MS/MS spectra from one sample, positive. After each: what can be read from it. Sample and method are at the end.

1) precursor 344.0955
strong (>30%): 105.0336 [C7H5O+]
medium (5-30%): 95.0493 [C6H7O+] 148.0758 [C9H10NO+ (C9H8O3S lost)] 151.0213 [C8H7OS+ (C10H11NO3 lost)] 176.0530 [C10H10NS+ (C8H8O4 lost)] 192.0657 [C10H10NO3+ (C8H8OS lost)] 194.0636 [C10H12NOS+ (C8H6O3 lost)] 222.0585 [C11H12NO2S+ (C7H6O2 lost)]
weak (<5%): 95.0857 121.0649 122.0602 [C7H8NO+] 146.0601 150.0678 177.0372 205.0322 [C11H9O2S+ (C7H9NO2 lost)] 291.1960 298.0899 [C17H16NO2S+ (CH2O2 lost)] 309.1696
Interpretation: Likely formula C18H17NO4S ([M+H]+, ion C18H18NO4S+). Observed at 473 s.
Chance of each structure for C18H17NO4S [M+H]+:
- O=C(CSCC(NC(=O)c1ccccc1)C(=O)O)c1ccccc1 (in silico) (0.21)
- none of these (0.79)

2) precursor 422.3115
strong (>30%): 184.2061 [C12H26N+] 277.2165 [C18H29O2+ (C3H15NO5 lost)] 295.2272 [C18H31O3+ (C3H13NO4 lost)] 369.2640 [C21H37O5+ (2 H2O + NH3 lost)]
medium (5-30%): 81.0701 [C6H9+] 85.1014 [C6H13+] 93.0700 [C7H9+] 95.0856 [C7H11+] 101.0598 [C5H9O2+] 107.0856 [C8H11+] 113.0961 [C7H13O+] 121.1013 [C9H13+] 139.1119 [C9H15O+] 165.1275 [C11H17O+] 185.1173 [C10H17O3+] 259.1542 351.2536 [C21H35O4+ (H9NO3 lost)] 387.2740 [C21H39O6+ (H2O + NH3 lost)]
Interpretation: Ion formula C21H44NO7+; adduct and structure open. Likely class: Fatty Acyls. Observed at 467 s.

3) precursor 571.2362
strong (>30%): 571.2365 [precursor]
medium (5-30%): 195.0630 [C8H12NaO4+] 209.0787 [C9H14NaO4+] 213.0735 [C8H14NaO5+] 281.0999 [C12H18NaO6+] 295.1155 [C13H20NaO6+] 299.1106 [C12H20NaO7+] 313.1261 [C13H22NaO7+] 367.1369 [C16H24NaO8+] 381.1524 [C17H26NaO8+ (C8H14O5 lost)] 399.1629 [C17H28NaO9+ (C8H12O4 lost)] 467.1892 [C21H32NaO10+ (C4H8O3 lost)] 485.1997 [C21H34NaO11+ (C4H6O2 lost)]
weak (<5%): 99.0443 [C5H7O2+] 119.0857 [C9H11+] 127.0372 [C4H8NaO3+] 227.0897 [C9H16NaO5+] 385.1474 [C16H26NaO9+ (C9H14O4 lost)]
Interpretation: Likely formula C25H40O13 ([M+Na]+, ion C25H40NaO13+). Likely class: Carboxylic acids and derivatives. Observed at 526 s.
Chance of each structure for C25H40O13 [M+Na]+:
- COC(=O)CC(C)OC(=O)CC(C)OC(=O)CC(C)OC(=O)CC(C)OC(=O)CC(C)OC(=O)CC(C)O (in silico) (0.08)
- CCC(O)C(=O)OC(CC)C(=O)OC(CC)C(=O)OC(CC)C(=O)OC(CC)C(=O)OC(CC)C(=O)OC (0.05)
- none of these (0.87)

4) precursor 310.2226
strong (>30%): 89.0598 [C4H9O2+] 117.0911 [C6H13O2+ (C8H19NO4 lost)] 145.1224 [C8H17O2+ (C6H15NO4 lost)]
medium (5-30%): 87.0442 [C4H7O2+] 101.0962 [C6H13O+] 103.0391 [C4H7O3+] 103.0754 [C5H11O2+] 175.0967
weak (<5%): 83.0857 99.0442 107.0704 131.0706 131.1068 [C7H15O2+ (C7H17NO4 lost)] 203.1275 275.1280 275.1638 293.1728 293.1969
Interpretation: Likely formula C14H28O6 ([M+NH4]+, ion C14H32NO6+). Observed at 496 s.
Chance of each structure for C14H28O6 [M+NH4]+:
- CCCCOCCOCCOCC(=O)OCCOCC (in silico) (0.08)
- ethyl 2-[2-[2-(2-butoxyethoxy)ethoxy]ethoxy]acetate, CCCCOCCOCCOCCOCC(=O)OCC (0.05)
- none of these (0.87)

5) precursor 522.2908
strong (>30%): 83.0494 [C5H7O+] 101.0599 [C5H9O2+] 155.0706 [C8H11O3+] 169.0865 [C9H13O3+] 173.0812 [C8H13O4+] 187.0968 [C9H15O4+]
medium (5-30%): 81.0701 [C6H9+] 87.0443 [C4H7O2+] 95.0857 [C7H11+] 107.0858 [C8H11+] 109.1015 [C8H13+] 111.0443 [C6H7O2+] 121.1014 [C9H13+] 145.1012 [C11H13+] 225.1960 273.1329 [C13H21O6+] 345.1541 [C16H25O8+ (C8H19NO3 lost)] 359.1687
Interpretation: Likely formula C24H40O11 ([M+NH4]+, ion C24H44NO11+). Observed at 514 s.

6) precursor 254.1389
strong (>30%): 145.0650 [C10H9O+ (C3H11NO3 lost)] 177.0912 [C11H13O2+ (C2H7NO2 lost)] 205.0862 [C12H13O3+ (CH7NO lost)]
medium (5-30%): 117.0700 [C9H9+ (C4H11NO4 lost)] 163.0756 [C10H11O2+ (C3H9NO2 lost)] 173.0600 [C11H9O2+ (C2H11NO2 lost)] 237.1124 [C13H17O4+ (NH3 lost)]
weak (<5%): 91.0543 105.0335 119.0856 121.0648 178.0950 222.1208 223.0972 237.1463 254.1396 [precursor]
Interpretation: Ion formula C13H20NO4+; adduct and structure open. Observed at 514 s.

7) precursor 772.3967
strong (>30%): 155.0704 [C8H11O3+] 173.0810 [C8H13O4+] 217.1073 [C10H17O5+] 433.2072 [C20H33O10+]
medium (5-30%): 83.0494 [C5H7O+] 111.0441 [C6H7O2+] 261.1335 [C12H21O6+] 389.1813 [C18H29O9+] 649.3088
weak (<5%): 89.0598 99.0441 101.0598 127.0756 [C7H11O2+] 129.0548 133.0860 199.0962 345.1559 477.2311
Interpretation: Likely formula C34H58O18 ([M+NH4]+, ion C34H62NO18+). Observed at 463 s.

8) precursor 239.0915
strong (>30%): 105.0335 [C7H5O+ (C5H10O4 lost)] 149.0598 [C9H9O2+ (C3H6O3 lost)] 163.0754 [C10H11O2+ (C2H4O3 lost)]
medium (5-30%): 117.0546 [C5H9O3+ (C7H6O2 lost)]
weak (<5%): 83.0493 95.0491 [C6H7O+ (C6H8O4 lost)] 109.1012 117.0910 119.0856 123.0804 133.1011 137.0961 163.1115 179.1066 193.1225 197.1172 221.1178 221.1536
Interpretation: Likely formula C12H14O5 ([M+H]+, ion C12H15O5+). Likely class: Benzene and substituted derivatives. Observed at 464 s.

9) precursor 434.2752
strong (>30%): 85.0650 [C5H9O+] 167.1069 [C10H15O2+]
medium (5-30%): 95.0856 [C7H11+] 107.0856 [C8H11+] 109.0650 [C7H9O+] 121.1013 [C9H13+] 123.0805 [C8H11O+] 125.0962 [C8H13O+] 131.0856 [C10H11+] 139.1119 [C9H15O+] 143.0705 [C7H11O3+] 149.0963 [C10H13O+] 161.0811 [C7H13O4+] 185.1175 [C10H17O3+]
weak (<5%): 81.0701 [C6H9+] 91.0391 [C3H7O3+] 111.0441 [C6H7O2+] 417.1860
Interpretation: Likely formula C21H36O8 ([M+NH4]+, ion C21H40NO8+). Observed at 482 s.

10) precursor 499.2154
strong (>30%): 499.2155 [precursor]
medium (5-30%): 195.0631 [C8H12NaO4+] 209.0786 [C9H14NaO4+] 213.0736 [C8H14NaO5+] 223.0944 [C10H16NaO4+] 227.0892 [C9H16NaO5+] 295.1156 [C13H20NaO6+] 309.1311 [C14H22NaO6+ (C8H14O5 lost)] 313.1261 [C13H22NaO7+ (C9H14O4 lost)] 395.1680 [C18H28NaO8+ (C4H8O3 lost)] 399.1627 [C17H28NaO9+ (C5H8O2 lost)] 413.1786 [C18H30NaO9+ (C4H6O2 lost)]
weak (<5%): 99.0442 105.0700 107.0857 [C8H11+] 127.0368 [C4H8NaO3+] 299.1105 [C12H20NaO7+] 327.1418 [C14H24NaO7+ (C8H12O4 lost)]
Interpretation: Likely formula C22H36O11 ([M+Na]+, ion C22H36NaO11+). Observed at 513 s.

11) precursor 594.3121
strong (>30%): 83.0494 [C5H7O+] 87.0442 [C4H7O2+] 111.0441 [C6H7O2+] 155.0705 [C8H11O3+] 169.0862 [C9H13O3+] 187.0967 [C9H15O4+] 245.1386 [C12H21O5+]
medium (5-30%): 101.0598 [C5H9O2+] 129.0548 [C6H9O3+] 173.0813 [C8H13O4+] 191.0913 [C8H15O5+] 259.1180 [C12H19O6+] 273.1328 [C13H21O6+] 345.1543 [C16H25O8+] 359.1710 [C17H27O8+] 373.1868 [C18H29O8+] 559.2785 594.3055
Interpretation: Likely formula C27H44O13 ([M+NH4]+, ion C27H48NO13+). Observed at 526 s.

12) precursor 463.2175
strong (>30%): 83.0494 [C5H7O+] 87.0443 [C4H7O2+] 101.0599 [C5H9O2+] 155.0705 [C8H11O3+]
medium (5-30%): 105.0548 [C4H9O3+] 169.0862 [C9H13O3+] 173.0813 [C8H13O4+] 187.0969 [C9H15O4+] 191.0918 [C8H15O5+] 273.1335 [C13H21O6+ (C8H14O5 lost)]
weak (<5%): 95.0859 107.0859 109.0649 109.1012 119.0855 [C9H11+] 133.1013 205.1069 [C9H17O5+] 259.1174 [C12H19O6+]
Interpretation: Likely formula C21H34O11 ([M+H]+, ion C21H35O11+). Likely class: Carboxylic acids and derivatives. Observed at 477 s.

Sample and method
Source given for the study: environmental samples
Mass spectrometer: Q Exactive
Study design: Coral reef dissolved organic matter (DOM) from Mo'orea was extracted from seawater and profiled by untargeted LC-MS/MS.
Setting: coral reef, Mo'orea
Material: seawater DOM (PPL extract)
Method: Q Exactive LC-MS/MS, PPL extract
Study: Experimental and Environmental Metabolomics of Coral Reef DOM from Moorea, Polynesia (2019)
